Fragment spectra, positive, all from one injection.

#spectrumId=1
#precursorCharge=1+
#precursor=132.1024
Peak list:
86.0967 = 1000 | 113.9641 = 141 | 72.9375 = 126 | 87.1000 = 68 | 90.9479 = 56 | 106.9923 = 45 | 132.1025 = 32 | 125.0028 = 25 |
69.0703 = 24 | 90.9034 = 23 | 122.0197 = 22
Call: C6H14NO2+; most likely C6H13NO2 as [M+H]+. No structure assigned. Class: Carboxylic acids and derivatives. (p = 0.99). RT 102 s.
Assigned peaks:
86.0967 C5H12N+ (CH2O2 lost)
132.1025 C6H14NO2+ precursor
Possible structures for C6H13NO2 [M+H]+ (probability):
Leucine, CC(C)CC(N)C(=O)O 0.17
Isoleucine, CCC(C)C(N)C(=O)O 0.12
Norleucine, CCCCC(N)C(=O)O 0.05
other 0.66

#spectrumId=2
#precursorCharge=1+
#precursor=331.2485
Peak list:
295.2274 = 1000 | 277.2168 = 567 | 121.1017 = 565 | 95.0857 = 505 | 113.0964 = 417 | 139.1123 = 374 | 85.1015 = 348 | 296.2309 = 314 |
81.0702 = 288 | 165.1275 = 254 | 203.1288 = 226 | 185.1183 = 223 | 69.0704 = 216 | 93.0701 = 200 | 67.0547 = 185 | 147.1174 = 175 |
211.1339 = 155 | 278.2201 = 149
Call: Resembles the [M+H]+ spectrum of FA 18:1;O2 (m/z 315.2530); the precursor differs by +O. Formula C18H34O5, [M+H]+. Treat the relationship as a lead only. RT 265 s.
Assigned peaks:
67.0547 C5H7+
69.0704 C5H9+
81.0702 C6H9+
85.1015 C6H13+
93.0701 C7H9+
95.0857 C7H11+
113.0964 C7H13O+
121.1017 C9H13+
139.1123 C9H15O+ (C9H20O4 lost)
147.1174 C11H15+ (C7H20O5 lost)
165.1275 C11H17O+ (C7H18O4 lost)
203.1288 C10H19O4+ (C8H16O lost)
277.2168 C18H29O2+ (3 H2O lost)
295.2274 C18H31O3+ (2 H2O lost)

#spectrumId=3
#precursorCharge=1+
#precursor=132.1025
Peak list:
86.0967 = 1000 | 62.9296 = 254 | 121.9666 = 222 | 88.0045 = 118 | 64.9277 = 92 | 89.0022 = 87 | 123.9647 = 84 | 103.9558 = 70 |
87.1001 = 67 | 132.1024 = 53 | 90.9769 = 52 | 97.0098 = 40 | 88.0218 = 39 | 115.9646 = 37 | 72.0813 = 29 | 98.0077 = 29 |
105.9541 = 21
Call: C6H14NO2+; most likely C6H13NO2 as [M+H]+. No structure assigned. Class: Carboxylic acids and derivatives. (p = 0.97). RT 329 s.
Assigned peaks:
86.0967 C5H12N+ (CH2O2 lost)
132.1024 C6H14NO2+ precursor
Possible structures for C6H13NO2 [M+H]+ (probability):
Leucine, CC(C)CC(N)C(=O)O 0.39
Isoleucine, CCC(C)C(N)C(=O)O 0.13
other 0.48

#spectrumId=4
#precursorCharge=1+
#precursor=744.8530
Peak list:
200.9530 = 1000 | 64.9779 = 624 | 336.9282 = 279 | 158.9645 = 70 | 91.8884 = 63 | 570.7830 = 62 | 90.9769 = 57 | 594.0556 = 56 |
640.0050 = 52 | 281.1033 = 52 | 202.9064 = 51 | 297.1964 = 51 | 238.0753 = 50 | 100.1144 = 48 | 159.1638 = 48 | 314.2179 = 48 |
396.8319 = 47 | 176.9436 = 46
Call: No annotation. RT 352 s.

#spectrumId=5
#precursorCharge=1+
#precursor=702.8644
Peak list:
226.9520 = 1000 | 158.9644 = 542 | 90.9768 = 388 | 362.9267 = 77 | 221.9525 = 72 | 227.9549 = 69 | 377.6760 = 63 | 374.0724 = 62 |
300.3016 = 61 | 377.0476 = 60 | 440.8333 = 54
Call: No annotation. RT 354 s.

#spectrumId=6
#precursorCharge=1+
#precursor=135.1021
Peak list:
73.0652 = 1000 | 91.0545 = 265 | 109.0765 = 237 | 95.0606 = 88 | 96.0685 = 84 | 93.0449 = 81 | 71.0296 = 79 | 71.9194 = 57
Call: C6H15O3+; most likely C6H14O3 as [M+H]+. No structure assigned. Class: Organooxygen compounds. (p = 0.91). RT 380 s.
Assigned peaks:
73.0652 C4H9O+ (C2H6O2 lost)
Possible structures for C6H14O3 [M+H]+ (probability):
2-(2-Ethoxyethoxy)ethanol, CCOCCOCCO 0.46
other 0.54

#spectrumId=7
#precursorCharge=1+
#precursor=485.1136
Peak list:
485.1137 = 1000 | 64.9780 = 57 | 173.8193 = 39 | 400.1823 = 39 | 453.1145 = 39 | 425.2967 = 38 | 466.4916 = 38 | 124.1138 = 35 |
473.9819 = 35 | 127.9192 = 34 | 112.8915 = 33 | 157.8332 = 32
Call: Unknown. RT 382 s.

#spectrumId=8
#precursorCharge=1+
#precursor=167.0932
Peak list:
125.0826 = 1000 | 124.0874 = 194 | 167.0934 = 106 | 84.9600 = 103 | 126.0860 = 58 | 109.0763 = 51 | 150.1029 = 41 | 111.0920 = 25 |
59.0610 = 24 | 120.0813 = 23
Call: C7H11N4O+; most likely C7H10N4O as [M+H]+. No structure assigned. Class: Organonitrogen compounds. (p = 0.95). RT 390 s.
Assigned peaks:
109.0763 C6H9N2+ (CH2N2O lost)
124.0874 C6H10N3+ (HNCO lost)
125.0826 C5H9N4+ (C2H2O lost)
167.0934 C7H11N4O+ precursor
Possible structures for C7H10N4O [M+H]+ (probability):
CC(=O)Nc1nc(C)nc(C)n1 (in silico) 0.06
CC(=O)Nc1nnc(C)c(C)n1 (in silico) 0.05
N-[6-(methylamino)pyrimidin-4-yl]acetamide, CNc1cc(NC(C)=O)ncn1 0.04
other 0.85

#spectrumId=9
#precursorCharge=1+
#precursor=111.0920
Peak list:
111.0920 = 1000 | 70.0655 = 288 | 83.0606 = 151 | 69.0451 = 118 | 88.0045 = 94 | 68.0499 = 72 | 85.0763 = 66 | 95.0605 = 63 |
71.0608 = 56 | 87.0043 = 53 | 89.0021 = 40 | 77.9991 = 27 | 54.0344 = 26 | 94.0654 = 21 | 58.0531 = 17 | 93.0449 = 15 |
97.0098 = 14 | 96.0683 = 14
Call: The ion is C6H11N2+. (p = 1.00). RT 391 s.
Assigned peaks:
54.0344 C3H4N+ (C3H7N lost)
68.0499 C4H6N+ (C2H5N lost)
69.0451 C3H5N2+ (C3H6 lost)
70.0655 C4H8N+ (C2H3N lost)
71.0608 C3H7N2+ (C3H4 lost)
83.0606 C4H7N2+ (C2H4 lost)
85.0763 C4H9N2+ (C2H2 lost)
94.0654 C6H8N+ (NH3 lost)
95.0605 C5H7N2+ (CH4 lost)
111.0920 C6H11N2+ precursor

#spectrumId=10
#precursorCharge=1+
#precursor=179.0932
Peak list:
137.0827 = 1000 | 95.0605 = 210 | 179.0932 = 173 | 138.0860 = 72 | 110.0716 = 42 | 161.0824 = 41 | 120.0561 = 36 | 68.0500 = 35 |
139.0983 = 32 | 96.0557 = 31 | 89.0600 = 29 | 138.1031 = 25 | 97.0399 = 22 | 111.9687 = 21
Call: The ion is C8H11N4O+. (p = 1.00). RT 391 s.
Assigned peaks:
95.0605 C5H7N2+ (C3H4N2O lost)
110.0716 C5H8N3+ (C3H3NO lost)
137.0827 C6H9N4+ (C2H2O lost)
161.0824 C8H9N4+ (H2O lost)
179.0932 C8H11N4O+ precursor

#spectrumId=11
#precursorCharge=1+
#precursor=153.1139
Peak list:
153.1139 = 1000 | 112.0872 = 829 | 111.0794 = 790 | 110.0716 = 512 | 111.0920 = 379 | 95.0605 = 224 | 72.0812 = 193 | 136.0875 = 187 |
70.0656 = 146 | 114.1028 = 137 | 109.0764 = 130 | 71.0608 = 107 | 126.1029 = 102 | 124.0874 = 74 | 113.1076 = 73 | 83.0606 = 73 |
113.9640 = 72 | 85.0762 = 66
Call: The ion is C7H13N4+. (p = 1.00). RT 392 s.
Assigned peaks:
70.0656 C4H8N+ (C3H5N3 lost)
71.0608 C3H7N2+ (C4H6N2 lost)
72.0812 C4H10N+ (C3H3N3 lost)
83.0606 C4H7N2+ (C3H6N2 lost)
85.0762 C4H9N2+ (C3H4N2 lost)
95.0605 C5H7N2+ (C2H6N2 lost)
109.0764 C6H9N2+ (CH4N2 lost)
110.0716 C5H8N3+ (C2H5N lost)
111.0920 C6H11N2+ (CH2N2 lost)
112.0872 C5H10N3+ (C2H3N lost)
113.1076 C6H13N2+ (CN2 lost)
114.1028 C5H12N3+ (C2HN lost)
124.0874 C6H10N3+ (CH3N lost)
126.1029 C6H12N3+ (HCN lost)
136.0875 C7H10N3+ (NH3 lost)
153.1139 C7H13N4+ precursor

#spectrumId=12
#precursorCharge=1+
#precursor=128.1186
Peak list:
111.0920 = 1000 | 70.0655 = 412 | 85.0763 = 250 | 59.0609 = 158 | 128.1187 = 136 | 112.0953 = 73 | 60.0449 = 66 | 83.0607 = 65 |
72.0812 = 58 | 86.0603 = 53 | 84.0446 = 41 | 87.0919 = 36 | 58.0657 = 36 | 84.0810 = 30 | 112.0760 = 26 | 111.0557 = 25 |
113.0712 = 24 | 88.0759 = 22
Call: The ion is C6H14N3+. (p = 1.00). RT 393 s.
Assigned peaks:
59.0609 C2H7N2+ (C4H7N lost)
70.0655 C4H8N+ (C2H6N2 lost)
72.0812 C4H10N+ (C2H4N2 lost)
83.0607 C4H7N2+ (C2H7N lost)
85.0763 C4H9N2+ (C2H5N lost)
111.0920 C6H11N2+ (NH3 lost)
128.1187 C6H14N3+ precursor
Possible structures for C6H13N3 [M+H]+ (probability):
2-(2-methyl-4,5-dihydroimidazol-1-yl)ethanamine, CC1=NCCN1CCN 0.10
other 0.90

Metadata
Acquired on: Q Exactive
Study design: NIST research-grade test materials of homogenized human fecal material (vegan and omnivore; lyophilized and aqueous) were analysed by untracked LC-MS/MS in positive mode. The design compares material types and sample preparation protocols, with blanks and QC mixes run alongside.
Run type: blank
Method: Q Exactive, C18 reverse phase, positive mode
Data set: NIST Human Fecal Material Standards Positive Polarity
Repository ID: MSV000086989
